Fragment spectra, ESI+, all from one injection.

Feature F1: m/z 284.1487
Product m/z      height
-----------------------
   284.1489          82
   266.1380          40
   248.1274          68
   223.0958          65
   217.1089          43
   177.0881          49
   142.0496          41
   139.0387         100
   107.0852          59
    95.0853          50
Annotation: Ion C14H22NO5+, likely [M+H]+ of C14H21NO5; structure open. Estimated probability 0.94. tR 228 s.
Peak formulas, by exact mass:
- 95.0853 = C7H11+
- 107.0852 = C8H11+
- 139.0387 = C7H7O3+
- 142.0496 = C6H8NO3+
- 217.1089 = C13H15NO2+•
- 223.0958 = C12H15O4+
- 248.1274 = C14H18NO3+
- 266.1380 = C14H20NO4+
- 284.1489 = C14H22NO5+ (precursor)

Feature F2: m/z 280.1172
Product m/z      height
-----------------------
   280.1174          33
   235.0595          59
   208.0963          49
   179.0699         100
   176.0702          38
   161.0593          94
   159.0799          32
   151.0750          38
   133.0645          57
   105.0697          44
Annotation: Composition C14H18NO5+; not identified further. Estimated probability 0.99. tR 229 s.
Peak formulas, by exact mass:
- 105.0697 = C8H9+
- 133.0645 = C9H9O+
- 151.0750 = C9H11O2+
- 159.0799 = C11H11O+
- 161.0593 = C10H9O2+
- 176.0702 = C10H10NO2+
- 179.0699 = C10H11O3+
- 208.0963 = C11H14NO3+
- 235.0595 = C12H11O5+
- 280.1174 = C14H18NO5+ (precursor)
Possible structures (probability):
- C=C1C(O)C2(C(=O)N1OC)C(=CCC)C=CC(=O)C2O as [M+H]+, p=32%
- CCC=C1C=CC(=O)C(O)C12C(=O)N(OC)C1(C)OC21 as [M+H]+, p=8%
- CC=CC1C=CC(=O)C(O)C12C(=O)N(OC)C(C)(O)C2O as [M+H-H2O]+, p=4%
- none of these, p=56%

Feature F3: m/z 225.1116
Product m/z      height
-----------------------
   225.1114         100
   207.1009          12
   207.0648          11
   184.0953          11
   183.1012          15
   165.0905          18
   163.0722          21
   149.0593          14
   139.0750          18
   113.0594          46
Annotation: Composition C12H17O4+; not identified further. Estimated probability 1.00. tR 229 s.
Peak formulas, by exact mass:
- 113.0594 = C6H9O2+
- 139.0750 = C8H11O2+
- 149.0593 = C9H9O2+
- 165.0905 = C10H13O2+
- 183.1012 = C10H15O3+
- 207.1009 = C12H15O3+
- 225.1114 = C12H17O4+ (precursor)

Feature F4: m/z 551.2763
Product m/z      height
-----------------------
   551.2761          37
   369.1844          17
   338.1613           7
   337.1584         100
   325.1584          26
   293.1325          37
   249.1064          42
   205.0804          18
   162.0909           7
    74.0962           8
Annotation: Unknown. tR 229 s.

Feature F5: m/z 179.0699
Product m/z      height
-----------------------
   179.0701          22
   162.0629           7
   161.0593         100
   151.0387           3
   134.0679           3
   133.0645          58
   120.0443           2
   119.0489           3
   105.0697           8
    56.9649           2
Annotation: Composition C10H11O3+; not identified further. Likely class: Cinnamic acids and derivatives. Estimated probability 1.00. tR 231 s.
Peak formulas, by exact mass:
- 105.0697 = C8H9+
- 133.0645 = C9H9O+
- 161.0593 = C10H9O2+
- 179.0701 = C10H11O3+ (precursor)

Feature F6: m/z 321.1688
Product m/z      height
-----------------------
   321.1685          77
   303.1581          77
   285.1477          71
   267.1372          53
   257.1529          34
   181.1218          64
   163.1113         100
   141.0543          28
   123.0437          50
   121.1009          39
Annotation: Ion C18H25O5+, likely [M+H]+ of C18H24O5; structure open. Estimated probability 0.97. tR 232 s.
Peak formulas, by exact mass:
- 121.1009 = C9H13+
- 123.0437 = C7H7O2+
- 141.0543 = C7H9O3+
- 163.1113 = C11H15O+
- 181.1218 = C11H17O2+
- 257.1529 = C17H21O2+
- 267.1372 = C18H19O2+
- 285.1477 = C18H21O3+
- 303.1581 = C18H23O4+
- 321.1685 = C18H25O5+ (precursor)
Possible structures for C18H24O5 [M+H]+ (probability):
- CC12CCC3C(CCC4(O)C(O)C(=O)C=CC34O)C1CCC2=O, p=4%
- Tricycloalternarene L, CC(CCC(=O)O)C1=CCC2(C)OC3=C(CC12)C(=O)CCC3O, p=3%
- Tricycloalternarene a, CC(CCC(=O)O)C1=CCC2(C)OC3=C(CC12)C(=O)C(O)CC3, p=3%
- none of these, p=90%

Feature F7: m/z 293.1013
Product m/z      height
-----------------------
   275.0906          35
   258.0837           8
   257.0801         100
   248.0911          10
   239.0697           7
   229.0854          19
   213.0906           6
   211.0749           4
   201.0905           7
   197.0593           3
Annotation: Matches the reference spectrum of Altenuene. Formula C15H16O6, ion [M+H]+, structure CC12CC(O)C(O)C=C1c1cc(OC)cc(O)c1C(=O)O2. (Organoheterocyclic compounds > Benzopyrans). tR 232 s.
Peak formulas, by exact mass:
- 197.0593 = C13H9O2+
- 201.0905 = C13H13O2+
- 211.0749 = C14H11O2+
- 213.0906 = C14H13O2+
- 229.0854 = C14H13O3+
- 239.0697 = C15H11O3+
- 257.0801 = C15H13O4+
- 275.0906 = C15H15O5+

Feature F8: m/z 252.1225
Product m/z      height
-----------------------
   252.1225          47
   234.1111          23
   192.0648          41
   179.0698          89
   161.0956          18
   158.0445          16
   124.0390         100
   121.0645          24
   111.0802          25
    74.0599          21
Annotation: Ion C13H18NO4+, likely [M+H]+ of C13H17NO4; structure open. Estimated probability 0.77. tR 233 s.
Peak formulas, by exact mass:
- 74.0599 = C3H8NO+
- 111.0802 = C7H11O+
- 121.0645 = C8H9O+
- 124.0390 = C6H6NO2+
- 158.0445 = C6H8NO4+
- 161.0956 = C11H13O+
- 179.0698 = C10H11O3+
- 192.0648 = C10H10NO3+
- 234.1111 = C13H16NO3+
- 252.1225 = C13H18NO4+ (precursor)

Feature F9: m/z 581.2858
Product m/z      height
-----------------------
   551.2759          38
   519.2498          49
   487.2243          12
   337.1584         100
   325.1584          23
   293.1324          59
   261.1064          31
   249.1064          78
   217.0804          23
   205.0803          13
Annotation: No annotation. tR 235 s.

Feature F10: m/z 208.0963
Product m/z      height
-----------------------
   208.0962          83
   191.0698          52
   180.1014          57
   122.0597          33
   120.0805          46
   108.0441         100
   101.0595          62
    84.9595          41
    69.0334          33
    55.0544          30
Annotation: Composition C11H14NO3+; not identified further. Estimated probability 0.99. tR 236 s.
Peak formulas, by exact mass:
- 55.0544 = C4H7+
- 69.0334 = C4H5O+
- 101.0595 = C5H9O2+
- 108.0441 = C6H6NO+
- 120.0805 = C8H10N+
- 122.0597 = C7H8NO+
- 180.1014 = C10H14NO2+
- 191.0698 = C11H11O3+
- 208.0962 = C11H14NO3+ (precursor)

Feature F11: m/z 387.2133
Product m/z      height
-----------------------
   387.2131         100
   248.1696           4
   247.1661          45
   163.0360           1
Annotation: Ion C21H32NaO5+, likely [M+Na]+ of C21H32O5; structure open. Estimated probability 0.98. tR 237 s.
Peak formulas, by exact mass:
- 247.1661 = C14H24NaO2+
- 387.2131 = C21H32NaO5+ (precursor)
Possible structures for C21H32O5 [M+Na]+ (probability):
- Talarolutin B, CC1CC(=O)C2=C(O1)OC1(C)CCC3C(C)(C)C(O)CC(O)C3(C)C1C2, p=22%
- Tricycloalternarene 6a, CC(CCC(O)C(C)(C)O)C1=CCC2(C)OC3=C(CC12)C(=O)CCC3O, p=11%
- Tricycloalternarene E, CC(CO)CCCC(C)C1=CCC2(C)OC3=C(CC12O)C(=O)C(O)CC3, p=11%
- Tricycloalternarene 6b, CC(CCC(O)C(C)(C)O)C1=CCC2(C)OC3=C(CC12)C(=O)C(O)CC3, p=8%
- none of these, p=48%

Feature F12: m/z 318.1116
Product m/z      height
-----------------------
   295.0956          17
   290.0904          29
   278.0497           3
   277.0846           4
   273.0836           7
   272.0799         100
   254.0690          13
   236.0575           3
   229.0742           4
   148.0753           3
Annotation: No confident match or formula. tR 237 s.

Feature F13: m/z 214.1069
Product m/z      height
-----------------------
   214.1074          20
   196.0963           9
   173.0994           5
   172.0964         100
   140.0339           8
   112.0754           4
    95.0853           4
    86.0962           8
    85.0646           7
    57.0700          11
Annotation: Composition C10H16NO4+; not identified further. Estimated probability 1.00. tR 237 s.
Peak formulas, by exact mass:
- 57.0700 = C4H9+
- 85.0646 = C5H9O+
- 86.0962 = C5H12N+
- 112.0754 = C6H10NO+
- 140.0339 = C6H6NO3+
- 172.0964 = C8H14NO3+
- 196.0963 = C10H14NO3+
- 214.1074 = C10H16NO4+ (precursor)

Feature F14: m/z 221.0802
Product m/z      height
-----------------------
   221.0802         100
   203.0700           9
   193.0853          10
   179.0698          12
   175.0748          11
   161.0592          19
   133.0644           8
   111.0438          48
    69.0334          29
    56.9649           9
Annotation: Composition C12H13O4+; not identified further. Estimated probability 0.99. tR 238 s.
Peak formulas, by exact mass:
- 69.0334 = C4H5O+
- 111.0438 = C6H7O2+
- 133.0644 = C9H9O+
- 161.0592 = C10H9O2+
- 175.0748 = C11H11O2+
- 179.0698 = C10H11O3+
- 193.0853 = C11H13O3+
- 203.0700 = C12H11O3+
- 221.0802 = C12H13O4+ (precursor)

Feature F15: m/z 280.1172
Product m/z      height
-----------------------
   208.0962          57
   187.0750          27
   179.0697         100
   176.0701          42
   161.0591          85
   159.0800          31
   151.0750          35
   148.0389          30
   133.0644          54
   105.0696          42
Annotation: Composition C14H18NO5+; not identified further. Estimated probability 0.99. tR 240 s.
Peak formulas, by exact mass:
- 105.0696 = C8H9+
- 133.0644 = C9H9O+
- 148.0389 = C8H6NO2+
- 151.0750 = C9H11O2+
- 159.0800 = C11H11O+
- 161.0591 = C10H9O2+
- 176.0701 = C10H10NO2+
- 179.0697 = C10H11O3+
- 187.0750 = C12H11O2+
- 208.0962 = C11H14NO3+

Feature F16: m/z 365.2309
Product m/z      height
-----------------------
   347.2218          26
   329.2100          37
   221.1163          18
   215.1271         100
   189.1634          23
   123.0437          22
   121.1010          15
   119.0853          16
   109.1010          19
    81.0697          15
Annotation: Composition C21H33O5+; not identified further. Estimated probability 1.00. tR 241 s.
Peak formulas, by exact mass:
- 81.0697 = C6H9+
- 109.1010 = C8H13+
- 119.0853 = C9H11+
- 121.1010 = C9H13+
- 123.0437 = C7H7O2+
- 189.1634 = C14H21+
- 215.1271 = C11H19O4+
- 221.1163 = C13H17O3+
- 329.2100 = C21H29O3+
- 347.2218 = C21H31O4+

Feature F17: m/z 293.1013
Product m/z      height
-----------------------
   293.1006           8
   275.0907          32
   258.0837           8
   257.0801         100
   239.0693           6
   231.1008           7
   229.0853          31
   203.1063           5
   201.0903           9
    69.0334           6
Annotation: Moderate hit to Altenuene, c12cc(OC)cc(O)c1C(=O)OC1(C)CC(O)C(O)C=C21; C15H16O6 as [M+H]+. The formula is firmer than the structure. tR 242 s.
Peak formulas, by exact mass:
- 69.0334 = C4H5O+
- 201.0903 = C13H13O2+
- 203.1063 = C13H15O2+
- 229.0853 = C14H13O3+
- 231.1008 = C14H15O3+
- 239.0693 = C15H11O3+
- 257.0801 = C15H13O4+
- 275.0907 = C15H15O5+
- 293.1006 = C15H17O6+ (precursor)

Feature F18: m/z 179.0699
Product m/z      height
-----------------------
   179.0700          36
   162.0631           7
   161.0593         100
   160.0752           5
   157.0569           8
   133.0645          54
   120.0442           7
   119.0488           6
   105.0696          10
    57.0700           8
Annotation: Composition C10H11O3+; not identified further. Estimated probability 1.00. tR 244 s.
Peak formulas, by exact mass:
- 105.0696 = C8H9+
- 119.0488 = C8H7O+
- 133.0645 = C9H9O+
- 161.0593 = C10H9O2+
- 179.0700 = C10H11O3+ (precursor)

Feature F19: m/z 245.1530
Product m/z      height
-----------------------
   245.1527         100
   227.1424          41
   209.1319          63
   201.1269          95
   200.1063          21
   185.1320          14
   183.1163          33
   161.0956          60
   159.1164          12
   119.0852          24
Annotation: Composition C16H21O2+; not identified further. Estimated probability 0.99. tR 245 s.
Peak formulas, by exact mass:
- 119.0852 = C9H11+
- 159.1164 = C12H15+
- 161.0956 = C11H13O+
- 183.1163 = C14H15+
- 185.1320 = C14H17+
- 201.1269 = C14H17O+
- 209.1319 = C16H17+
- 227.1424 = C16H19O+
- 245.1527 = C16H21O2+ (precursor)

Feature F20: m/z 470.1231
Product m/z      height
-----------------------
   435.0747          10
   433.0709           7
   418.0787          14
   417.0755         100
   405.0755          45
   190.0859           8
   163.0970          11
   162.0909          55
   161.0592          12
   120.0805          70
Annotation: Unknown. tR 246 s.

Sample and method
Source: Alternaria
Instrument: Q Exactive
Time: 3 weeks
Material: fungal culture extract
Extract: ethyl acetate
Method: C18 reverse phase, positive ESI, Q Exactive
Study: Chemical and Genetic Fungal Diversity
Accession: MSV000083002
